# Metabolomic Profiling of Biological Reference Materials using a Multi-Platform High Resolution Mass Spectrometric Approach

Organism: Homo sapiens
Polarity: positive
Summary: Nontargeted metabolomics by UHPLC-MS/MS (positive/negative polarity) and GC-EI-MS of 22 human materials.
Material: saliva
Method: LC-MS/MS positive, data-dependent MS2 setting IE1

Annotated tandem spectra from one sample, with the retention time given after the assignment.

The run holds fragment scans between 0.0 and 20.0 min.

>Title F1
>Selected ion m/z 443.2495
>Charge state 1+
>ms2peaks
70.0651: 31% [C4H8N+]
187.1076: 12% [C8H15N2O3+]
215.1024: 2%
229.1544: 100% [C11H21N2O3+]
Assignment: C20H35N4O7+; most likely C20H34N4O7 as [M+H]+. No structure assigned. Retention 9.5 min.
Structure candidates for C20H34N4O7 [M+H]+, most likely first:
- CC(C)CC(NC(=O)C1CCCN1C(=O)C(NC(=O)C(N)CC(=O)O)C(C)C)C(=O)O (in silico) (0.07)
- CCC(C)C(NC(=O)C1CCCN1C(=O)C(NC(=O)C(N)CC(=O)O)C(C)C)C(=O)O (in silico) (0.04)
- not listed (0.89)

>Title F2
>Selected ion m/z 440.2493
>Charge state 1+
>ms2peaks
70.0651: 39% [C4H8N+]
86.0965: 3%
127.0865: 95% [C6H11N2O+]
155.0814: 100% [C7H11N2O2+]
183.1490: 6% [C10H19N2O+]
189.1235: 2%
211.1441: 7% [C11H19N2O2+]
252.1339: 43% [C12H18N3O3+]
286.1761: 19% [C13H24N3O4+]
297.1470: 2%
319.1689: 2%
325.8905: 2%
337.2227: 18% [C17H29N4O3+]
365.2181: 18% [C18H29N4O4+ (C2H5NO2 lost)]
383.2272: 6%
440.2484: 14% [C20H34N5O6+ (precursor)]
Assignment: C20H34N5O6+; most likely C20H33N5O6 as [M+H]+. No structure assigned. Likely class: Polypeptides. Retention 8.6 min.
Structure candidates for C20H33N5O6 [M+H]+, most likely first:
- CCC(C)C(NC(=O)C1CCCN1C(=O)C1CCCN1C(=O)CN)C(=O)NCC(=O)O (in silico) (0.08)
- CC(C)CC(NC(=O)C1CCCN1C(=O)C1CCCN1C(=O)CN)C(=O)NCC(=O)O (in silico) (0.04)
- not listed (0.88)

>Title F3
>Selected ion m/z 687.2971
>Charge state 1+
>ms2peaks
86.0964: 14% [C5H12N+]
133.0608: 33% [C4H9N2O3+]
136.0757: 100% [C8H10NO+]
231.0606: 7% [C8H11N2O6+]
233.0921: 4% [C12H13N2O3+]
248.0875: 26% [C8H14N3O6+]
249.1594: 97% [C14H21N2O2+]
251.1025: 16% [C12H15N2O4+]
277.1544: 78% [C15H21N2O3+]
279.0974: 38% [C13H15N2O5+]
392.1811: 5% [C19H26N3O6+]
393.1393: 7%
394.1247: 6% [C17H20N3O8+]
395.1955: 4% [C23H27N2O4+]
411.1502: 33% [C17H23N4O8+]
440.2172: 8% [C24H30N3O5+]
555.2444: 10% [C28H35N4O8+]
687.2974: 7% [C32H43N6O11+ (precursor)]
Assignment: C32H43N6O11+; most likely C32H42N6O11 as [M+H]+. No structure assigned. Retention 8.8 min.
Structure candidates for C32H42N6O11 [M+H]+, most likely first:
- CC(C)CC(NC(=O)C(N)Cc1ccc(O)cc1)C(=O)NC(Cc1ccc(O)cc1)C(=O)NC(CC(=O)O)C(=O)NC(CC(N)=O)C(=O)O (0.30)
- CCC(C)C(NC(=O)C(N)Cc1ccc(O)cc1)C(=O)NC(Cc1ccc(O)cc1)C(=O)NC(CC(=O)O)C(=O)NC(CC(N)=O)C(=O)O (in silico) (0.05)
- not listed (0.65)

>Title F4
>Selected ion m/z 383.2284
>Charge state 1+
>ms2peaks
70.0652: 40% [C4H8N+]
127.0866: 100% [C6H11N2O+]
155.0815: 91% [C7H11N2O2+]
173.1284: 6% [C8H17N2O2+]
174.1316: 6%
224.1385: 2%
229.1549: 19% [C11H21N2O3+]
252.1336: 12% [C12H18N3O3+]
326.2072: 5% [C16H28N3O4+ (C2H3NO lost)]
383.2287: 10% [C18H31N4O5+ (precursor)]
Assignment: C18H31N4O5+; most likely C18H30N4O5 as [M+H]+. No structure assigned. Retention 8.8 min.
Structure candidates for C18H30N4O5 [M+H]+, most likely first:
- CC(C)CC(NC(=O)C1CCCN1C(=O)C1CCCN1C(=O)CN)C(=O)O (in silico) (0.10)
- CCC(C)C(NC(=O)C1CCCN1C(=O)C1CCCN1C(=O)CN)C(=O)O (in silico) (0.06)
- not listed (0.84)

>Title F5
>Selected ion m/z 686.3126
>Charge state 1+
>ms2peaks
101.0709: 25% [C4H9N2O+]
128.0820: 18% [C5H10N3O+]
136.0756: 100% [C8H10NO+]
146.0923: 30% [C5H12N3O2+]
211.1190: 23% [C9H15N4O2+]
237.1232: 28% [C12H17N2O3+]
239.1141: 70% [C10H15N4O3+]
240.0974: 69% [C10H14N3O4+]
247.1067: 16%
257.1245: 60% [C10H17N4O4+]
265.1180: 33% [C13H17N2O4+]
267.1339: 35% [C13H19N2O4+]
402.1738: 26% [C14H24N7O7+]
403.1607: 34%
420.1893: 24%
486.1985: 20% [C23H28N5O7+]
504.2074: 26% [C23H30N5O8+]
668.3032: 48% [C32H42N7O9+ (H2O lost)]
Assignment: C32H44N7O10+; most likely C32H43N7O10 as [M+H]+. No structure assigned. Likely class: Polypeptides. Retention 9.4 min.
Structure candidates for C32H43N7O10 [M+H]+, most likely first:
- CC(O)C(NC(=O)C(Cc1ccc(O)cc1)NC(=O)C(CCC(N)=O)NC(=O)C(N)CCC(N)=O)C(=O)NC(Cc1ccccc1)C(=O)O (in silico) (0.21)
- not listed (0.79)

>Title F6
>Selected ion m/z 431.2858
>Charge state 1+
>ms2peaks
72.0807: 10% [C4H10N+]
86.0963: 100% [C5H12N+]
185.1648: 64% [C10H21N2O+]
201.1230: 3%
213.1596: 73% [C11H21N2O2+]
219.1337: 58% [C9H19N2O4+]
326.2435: 5% [C17H32N3O3+]
Assignment: C20H39N4O6+; most likely C20H38N4O6 as [M+H]+. No structure assigned. Likely class: Polypeptides. Retention 9.2 min.

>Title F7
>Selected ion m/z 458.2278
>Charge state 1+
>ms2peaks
70.0652: 2%
86.0964: 33% [C5H12N+]
92.0774: 3%
126.0543: 2%
136.0757: 100% [C8H10NO+]
165.0549: 2%
182.0812: 8% [C9H12NO3+]
249.1597: 100% [C14H21N2O2+]
277.1542: 23% [C15H21N2O3+]
295.1647: 13% [C15H23N2O4+]
Assignment: C24H32N3O6+; most likely C24H31N3O6 as [M+H]+. No structure assigned. Likely class: Polypeptides. Retention 9.4 min.
Structure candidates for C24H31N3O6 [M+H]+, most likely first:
- Tyr-Leu-Tyr, CC(C)CC(NC(=O)C(N)Cc1ccc(O)cc1)C(=O)NC(Cc1ccc(O)cc1)C(=O)O (0.45)
- not listed (0.55)

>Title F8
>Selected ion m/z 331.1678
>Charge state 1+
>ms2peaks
54.0502: 5%
70.0652: 7% [C4H8N+]
76.0214: 8% [C2H6NS+]
93.0697: 17% [C7H9+]
95.0856: 13% [C7H11+]
107.0854: 22% [C8H11+]
116.0166: 9% [C4H6NOS+]
135.1167: 100% [C10H15+]
153.1274: 31% [C10H17O+]
162.0217: 61% [C5H8NO3S+]
179.0480: 23% [C5H11N2O3S+]
196.1060: 7%
243.7330: 6%
326.1432: 7%
Assignment: Ion formula C15H27N2O4S+; adduct and structure open. Likely class: Carboxylic acids and derivatives. Retention 9.0 min.

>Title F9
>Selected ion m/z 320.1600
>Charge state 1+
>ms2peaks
70.0651: 12% [C4H8N+]
116.0705: 100% [C5H10NO2+]
120.0807: 33% [C8H10N+]
173.0920: 79% [C7H13N2O3+]
177.1020: 8% [C10H13N2O+]
205.0970: 10% [C11H13N2O2+]
275.1391: 5% [C15H19N2O3+ (CH3NO lost)]
320.1599: 4% [C16H22N3O4+ (precursor)]
Assignment: Ion formula C16H22N3O4+; adduct and structure open. Likely class: Carboxylic acids and derivatives. Retention 8.7 min.

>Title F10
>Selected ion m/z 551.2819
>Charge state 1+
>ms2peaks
70.0652: 64% [C4H8N+]
86.0964: 3%
173.0917: 3%
183.1493: 5% [C10H19N2O+]
211.1446: 3%
238.1182: 4% [C11H16N3O3+]
266.1133: 100% [C12H16N3O4+]
280.2022: 7% [C15H26N3O2+]
286.1766: 11% [C13H24N3O4+]
301.2519: 3%
308.1970: 4%
311.2967: 2%
334.1767: 3%
335.1715: 56% [C16H23N4O4+]
363.1657: 47% [C17H23N4O5+]
383.2290: 15% [C18H31N4O5+]
448.2554: 30% [C22H34N5O5+]
476.2503: 15% [C23H34N5O6+ (C2H5NO2 lost)]
Assignment: C25H39N6O8+; most likely C25H38N6O8 as [M+H]+. No structure assigned. Likely class: Polypeptides. Retention 9.4 min.

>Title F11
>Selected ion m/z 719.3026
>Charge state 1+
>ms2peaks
70.0651: 31% [C4H8N+]
92.0787: 3%
127.0866: 17% [C6H11N2O+]
136.0757: 42% [C8H10NO+]
155.0814: 30% [C7H11N2O2+]
182.0813: 3%
193.0965: 4%
221.0924: 8% [C11H13N2O3+]
233.1281: 4%
278.1124: 3%
279.1336: 100% [C14H19N2O4+]
336.1550: 42% [C16H22N3O5+]
441.1768: 5%
499.2195: 7% [C25H31N4O7+]
510.2358: 3%
538.2296: 4% [C27H32N5O7+]
701.2935: 4%
719.3007: 10% [C36H43N6O10+ (precursor)]
Assignment: C36H43N6O10+; most likely C36H42N6O10 as [M+H]+. No structure assigned. Retention 9.3 min.
Structure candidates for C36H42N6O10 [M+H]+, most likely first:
- NC(Cc1ccc(O)cc1)C(=O)NCC(=O)NC(Cc1ccc(O)cc1)C(=O)NCC(=O)N1CCCC1C(=O)NC(Cc1ccc(O)cc1)C(=O)O (in silico) (0.21)
- not listed (0.79)

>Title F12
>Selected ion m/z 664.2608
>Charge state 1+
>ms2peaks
120.0807: 60% [C8H10N+]
136.0757: 75% [C8H10NO+]
165.0536: 6%
173.0560: 9% [C6H9N2O4+]
182.0811: 40% [C9H12NO3+]
283.1440: 100% [C17H19N2O2+]
297.1086: 14% [C13H17N2O6+]
311.1392: 34% [C18H19N2O3+]
314.0242: 4%
315.2985: 3%
336.1195: 18% [C15H18N3O6+]
354.1300: 9% [C15H20N3O7+]
368.1604: 12% [C20H22N3O4+]
402.9253: 4%
483.1866: 12% [C24H27N4O7+]
517.1945: 6%
527.1757: 5% [C25H27N4O9+]
646.2536: 4%
Assignment: C33H38N5O10+; most likely C33H37N5O10 as [M+H]+. No structure assigned. Retention 9.3 min.
Structure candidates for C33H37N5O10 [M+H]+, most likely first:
- NC(Cc1ccccc1)C(=O)NC(Cc1ccc(O)cc1)C(=O)NCC(=O)NC(CC(=O)O)C(=O)NC(Cc1ccc(O)cc1)C(=O)O (in silico) (0.21)
- not listed (0.79)

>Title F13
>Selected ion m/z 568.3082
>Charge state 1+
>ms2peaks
70.0651: 40% [C4H8N+]
92.0778: 5%
155.0817: 6% [C7H11N2O2+]
168.0760: 6% [C7H10N3O2+]
211.1441: 8% [C11H19N2O2+]
238.1192: 5% [C11H16N3O3+]
266.1124: 49% [C10H14N6O3+•]
283.1397: 25%
286.1748: 21% [C11H22N6O3+•]
308.1967: 6% [C16H26N3O3+]
335.1717: 20% [C16H23N4O4+]
363.1665: 26% [C17H23N4O5+]
383.2283: 100% [C18H31N4O5+]
448.2558: 16% [C22H34N5O5+]
476.2496: 7% [C23H34N5O6+ (C2H8N2O2 lost)]
493.2754: 10% [C23H37N6O6+ (C2H5NO2 lost)]
550.2977: 37% [C25H40N7O7+ (H2O lost)]
568.3071: 15% [C25H42N7O8+ (precursor)]
Assignment: C25H42N7O8+; most likely C25H41N7O8 as [M+H]+. No structure assigned. Retention 8.7 min.

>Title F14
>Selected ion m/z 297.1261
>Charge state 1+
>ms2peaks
56.0497: 24% [C3H6N+]
61.0108: 5% [C2H5S+]
74.0601: 3% [C3H8NO+]
92.0802: 4%
104.0528: 100% [C4H10NS+ from *C(N)CCSC]
120.0809: 4% [C8H10N+ phenylalanine immonium]
166.0860: 13% [C9H12NO2+ from *NC(Cc1ccccc1)C(=O)O]
232.0963: 3% [C13H14NO3+ (CH7NS lost)]
249.1231: 6% [C13H17N2O3+ (CH4S lost)]
250.7738: 3%
297.1275: 6% [C14H21N2O3S+ (precursor)]
Assignment: [M+H]+, C14H20N2O3S, CSCCC(N)C(=O)NC(Cc1ccccc1)C(=O)O, H-Met-Phe-OH [level 2]. Retention 9.4 min.

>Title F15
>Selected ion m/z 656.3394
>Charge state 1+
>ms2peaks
70.0652: 60% [C4H8N+]
86.0961: 6% [C5H12N+]
115.0865: 7% [C5H11N2O+]
141.1022: 67% [C7H13N2O+]
169.0970: 73% [C8H13N2O2+]
198.1239: 7% [C9H16N3O2+]
226.1181: 54% [C10H16N3O3+]
263.1391: 69% [C14H19N2O3+]
266.1497: 17% [C13H20N3O3+]
283.1763: 27% [C13H23N4O3+]
295.1767: 4% [C14H23N4O3+]
323.1714: 38% [C15H23N4O4+]
366.2123: 21%
394.2079: 100% [C18H28N5O5+]
471.2230: 7% [C24H31N4O6+]
488.2499: 17% [C24H34N5O6+]
585.3024: 48% [C29H41N6O7+ (C3H5NO lost)]
656.3400: 46% [C32H46N7O8+ (precursor)]
Assignment: C32H46N7O8+; most likely C32H45N7O8 as [M+H]+. No structure assigned. Likely class: Polypeptides. Retention 9.4 min.
Structure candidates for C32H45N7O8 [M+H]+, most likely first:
- CC(N)C(=O)N1CCCC1C(=O)N1CCCC1C(=O)NC(CCC(N)=O)C(=O)N1CCCC1C(=O)NC(Cc1ccccc1)C(=O)O (in silico) (0.22)
- not listed (0.78)

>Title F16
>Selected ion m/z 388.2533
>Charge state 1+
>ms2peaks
70.0652: 79%
71.0685: 4%
87.0437: 5% [C4H7O2+]
89.0596: 100% [C4H9O2+]
107.0701: 5% [C4H11O3+]
133.0859: 85% [C6H13O3+]
177.1122: 34% [C8H17O4+]
214.1302: 7%
221.1391: 4%
247.1648: 4%
261.1632: 9%
266.1510: 5%
279.1335: 12%
283.1747: 4% [C12H27O7+]
309.6892: 10%
327.2138: 25%
328.2150: 5%
371.2268: 37% [C16H35O9+ (NH3 lost)]
Assignment: Ion formula C16H38NO9+; adduct and structure open. Likely class: Organooxygen compounds. Retention 9.2 min.

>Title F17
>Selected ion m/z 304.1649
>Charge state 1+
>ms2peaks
70.0652: 5% [C4H8N+]
72.0808: 96% [C4H10N+]
127.0861: 6% [C6H11N2O+]
151.0745: 3%
153.8367: 4%
159.0905: 5%
188.0706: 80% [C11H10NO2+]
197.0412: 4%
205.0972: 100% [C11H13N2O2+ (C5H9NO lost)]
226.8927: 9%
276.1805: 4%
280.8681: 4%
304.1651: 26% [C16H22N3O3+ (precursor)]
Assignment: C16H21N3O3, [M+H]+: Val-trp or an isomer (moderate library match). CC(C)C(N)C(=O)NC(Cc1c[nH]c2ccccc12)C(=O)O. Compound class: Carboxylic acids and derivatives. Retention 9.3 min.

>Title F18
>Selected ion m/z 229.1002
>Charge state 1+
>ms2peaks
70.0653: 5% [C4H8N+]
91.8932: 1%
98.9477: 1%
115.0325: 10% [C4H7N2S+]
144.9613: 2%
181.0971: 22% [C9H13N2O2+ (CH4S lost)]
183.0951: 2% [C9H15N2S+ (CH2O2 lost)]
229.1006: 100% [C10H17N2O2S+ (precursor)]
Assignment: Level 4: C10H16N2O2S | [M+H]+. Retention 9.4 min.

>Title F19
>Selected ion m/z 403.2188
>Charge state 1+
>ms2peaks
70.0655: 7% [C4H8N+]
72.0807: 8% [C4H10N+]
86.0964: 34% [C5H12N+]
92.0790: 8%
118.0864: 13% [C5H12NO2+]
127.1120: 5% [C8H15O+]
143.1178: 100% [C7H15N2O+]
171.1129: 55% [C8H15N2O2+]
187.1075: 22% [C8H15N2O3+]
198.0756: 11% [C9H12NO4+]
215.1027: 7% [C9H15N2O4+]
233.1129: 78% [C9H17N2O5+]
276.1975: 6%
286.1398: 21% [C12H20N3O5+]
Assignment: C17H31N4O7+; most likely C17H30N4O7 as [M+H]+. No structure assigned. Likely class: Polypeptides. Retention 9.2 min.

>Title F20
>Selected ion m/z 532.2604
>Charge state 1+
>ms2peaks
70.0651: 59% [C4H8N+]
86.0963: 3%
157.0973: 11% [C7H13N2O2+]
167.0813: 3%
171.0764: 3%
185.0919: 33% [C8H13N2O3+]
189.0872: 3%
199.0716: 4%
219.1336: 16% [C9H19N2O4+]
278.1136: 3%
296.1241: 5% [C13H18N3O5+]
298.1761: 9% [C14H24N3O4+]
316.1863: 100% [C14H26N3O5+]
365.1436: 3%
383.1540: 5%
403.2182: 4%
496.2388: 4%
514.2517: 2%
Assignment: C22H38N5O10+; most likely C22H37N5O10 as [M+H]+. No structure assigned. Likely class: Polypeptides. Retention 8.7 min.
